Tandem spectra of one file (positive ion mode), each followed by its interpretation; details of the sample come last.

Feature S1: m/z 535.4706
535.472	100	C34H63O4+ precursor
109.101	33	C8H13+
95.085	28	C7H11+
121.101	25	C9H13+
209.190	22	C14H25O+
135.117	21	C10H15+
97.101	17	C7H13+
123.117	13	C9H15+
191.179	12	C14H23+
253.252	10	C17H33O+
111.117	9	C8H15+
149.132	6	C11H17+
107.085	6	C8H11+
93.070	5	C7H9+
Annotation?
The ion is C34H63O4+. Class: Glycerolipids. tR 1061 s.

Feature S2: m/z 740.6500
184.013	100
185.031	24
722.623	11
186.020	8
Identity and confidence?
Not annotated. tR 1092 s.

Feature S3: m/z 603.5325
603.535	100	C39H71O4+ precursor
95.085	63	C7H11+
109.101	44	C8H13+
123.117	30	C9H15+
97.101	19	C7H13+
263.237	19	C18H31O+
137.132	16	C10H17+
121.101	12	C9H13+
93.070	11	C7H9+
135.117	11	C10H15+
133.101	11	C10H13+
107.085	10	C8H11+
111.117	10	C8H15+
267.268	9	C18H35O+
What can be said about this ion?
Ion C39H71O4+, likely [M+H-H2O]+ of C39H72O5; structure open. Class: Glycerolipids. tR 1029 s.

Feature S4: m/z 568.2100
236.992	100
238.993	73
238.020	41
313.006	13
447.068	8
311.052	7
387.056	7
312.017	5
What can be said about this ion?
No confident match or formula. tR 1046 s.

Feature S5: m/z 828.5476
645.484	100
146.982	34	C2H5NaO4P+
623.502	20
769.477	17	C43H71NaO8P+ (C3H9N lost)
Which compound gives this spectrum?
Ion C46H80NNaO8P+, likely [M+Na]+ of C46H80NO8P; structure open. Class: Glycerophospholipids. tR 1083 s.

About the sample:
Species: Homo sapiens
MS platform: LTQ Velos ETD
Run details: material: blood plasma; clinical group: undiagnosed disease network participant (proband or relative); method: LC-MS/MS lipidomics, positive mode
Project: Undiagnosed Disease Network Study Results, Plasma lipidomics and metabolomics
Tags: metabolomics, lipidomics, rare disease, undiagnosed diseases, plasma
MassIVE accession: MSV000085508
